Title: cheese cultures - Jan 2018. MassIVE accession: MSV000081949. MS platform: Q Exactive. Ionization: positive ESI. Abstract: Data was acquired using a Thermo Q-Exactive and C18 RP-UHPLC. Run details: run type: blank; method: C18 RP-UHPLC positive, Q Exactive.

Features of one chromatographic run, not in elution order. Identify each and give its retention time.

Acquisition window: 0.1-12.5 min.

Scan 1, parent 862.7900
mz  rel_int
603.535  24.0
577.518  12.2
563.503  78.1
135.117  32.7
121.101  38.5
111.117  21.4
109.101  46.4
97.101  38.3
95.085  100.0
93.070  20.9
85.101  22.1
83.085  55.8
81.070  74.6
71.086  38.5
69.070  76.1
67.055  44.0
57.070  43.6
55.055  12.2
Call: triacylglycerol; TG 51:2; C54H100O6; [M+NH4]+. tR 10.0 min.
Annotated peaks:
- m/z 55.055 C4H7+
- m/z 57.070 C4H9+
- m/z 67.055 C5H7+
- m/z 69.070 C5H9+
- m/z 71.086 C5H11+
- m/z 81.070 C6H9+
- m/z 83.085 C6H11+
- m/z 85.101 C6H13+
- m/z 93.070 C7H9+
- m/z 95.085 C7H11+
- m/z 97.101 C7H13+
- m/z 109.101 C8H13+
- m/z 111.117 C8H15+
- m/z 121.101 C9H13+
- m/z 135.117 C10H15+
- m/z 563.503 C36H67O4+
- m/z 577.518 C37H69O4+
- m/z 603.535 C39H71O4+

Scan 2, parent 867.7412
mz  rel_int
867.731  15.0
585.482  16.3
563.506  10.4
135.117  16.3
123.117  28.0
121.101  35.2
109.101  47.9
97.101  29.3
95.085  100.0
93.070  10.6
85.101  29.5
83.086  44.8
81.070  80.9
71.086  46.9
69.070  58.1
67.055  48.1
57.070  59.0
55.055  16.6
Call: C54H100NaO6+; most likely C54H100O6 as [M+Na]+. No structure assigned. Class: Glycerolipids. Confidence 0.92. tR 11.5 min.
Annotated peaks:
- m/z 55.055 C4H7+
- m/z 57.070 C4H9+
- m/z 67.055 C5H7+
- m/z 69.070 C5H9+
- m/z 71.086 C5H11+
- m/z 81.070 C6H9+
- m/z 83.086 C6H11+
- m/z 85.101 C6H13+
- m/z 93.070 C7H9+
- m/z 95.085 C7H11+
- m/z 97.101 C7H13+
- m/z 109.101 C8H13+
- m/z 121.101 C9H13+
- m/z 123.117 C9H15+
- m/z 135.117 C10H15+
- m/z 563.506 C36H67O4+
- m/z 867.731 precursor

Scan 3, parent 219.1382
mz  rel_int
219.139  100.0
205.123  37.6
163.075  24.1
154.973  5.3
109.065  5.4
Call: Ion formula C14H19O2+; adduct and structure open. Confidence 0.99. tR 6.1 min.
Annotated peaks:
- m/z 109.065 C7H9O+
- m/z 163.075 C10H11O2+ (C4H8 lost)
- m/z 205.123 C13H17O2+ (CH2 lost)
- m/z 219.139 precursor

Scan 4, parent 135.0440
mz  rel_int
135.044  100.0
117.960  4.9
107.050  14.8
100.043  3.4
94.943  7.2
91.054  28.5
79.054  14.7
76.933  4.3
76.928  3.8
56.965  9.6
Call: Ion formula C8H7O2+; adduct and structure open. Confidence 1.00. tR 3.8 min.
Annotated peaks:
- m/z 79.054 C6H7+ (C2O2 lost)
- m/z 91.054 C7H7+ (CO2 lost)
- m/z 107.050 C7H7O+ (CO lost)
- m/z 135.044 precursor

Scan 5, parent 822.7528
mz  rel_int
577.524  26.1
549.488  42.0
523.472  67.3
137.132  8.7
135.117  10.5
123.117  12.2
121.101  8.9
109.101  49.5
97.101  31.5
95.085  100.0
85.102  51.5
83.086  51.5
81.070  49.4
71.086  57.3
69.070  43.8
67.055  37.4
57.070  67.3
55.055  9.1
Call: C51H100NO6+; most likely C51H96O6 as [M+NH4]+. No structure assigned. Class: Glycerolipids. Confidence 0.92. tR 11.4 min.
Annotated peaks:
- m/z 55.055 C4H7+
- m/z 57.070 C4H9+
- m/z 67.055 C5H7+
- m/z 69.070 C5H9+
- m/z 71.086 C5H11+
- m/z 81.070 C6H9+
- m/z 83.086 C6H11+
- m/z 85.102 C6H13+
- m/z 95.085 C7H11+
- m/z 97.101 C7H13+
- m/z 109.101 C8H13+
- m/z 121.101 C9H13+
- m/z 123.117 C9H15+
- m/z 135.117 C10H15+
- m/z 137.132 C10H17+
- m/z 523.472 C33H63O4+
- m/z 549.488 C35H65O4+

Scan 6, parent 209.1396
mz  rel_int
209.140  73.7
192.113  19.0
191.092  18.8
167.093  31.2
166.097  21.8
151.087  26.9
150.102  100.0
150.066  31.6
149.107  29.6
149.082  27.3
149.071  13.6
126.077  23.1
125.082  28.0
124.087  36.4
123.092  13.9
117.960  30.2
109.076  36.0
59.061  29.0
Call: Ion formula C10H17N4O+; adduct and structure open. Another ion of the same compound would help confirm this. Confidence 0.97. tR 11.8 min.
Annotated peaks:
- m/z 59.061 C2H7N2+
- m/z 109.076 C6H9N2+
- m/z 123.092 C7H11N2+ (C3H6N2O lost)
- m/z 124.087 C6H10N3+ (C4H7NO lost)
- m/z 125.082 C5H9N4+ (C5H8O lost)
- m/z 149.071 C8H9N2O+ (C2H8N2 lost)
- m/z 149.082 C7H9N4+ (C3H8O lost)
- m/z 149.107 C9H13N2+ (CH4N2O lost)
- m/z 150.066 C7H8N3O+ (C3H9N lost)
- m/z 150.102 C8H12N3+ (C2H5NO lost)
- m/z 151.087 C8H11N2O+ (C2H6N2 lost)
- m/z 166.097 C8H12N3O+ (C2H5N lost)
- m/z 167.093 C7H11N4O+ (C3H6 lost)
- m/z 192.113 C10H14N3O+ (NH3 lost)
- m/z 209.140 precursor
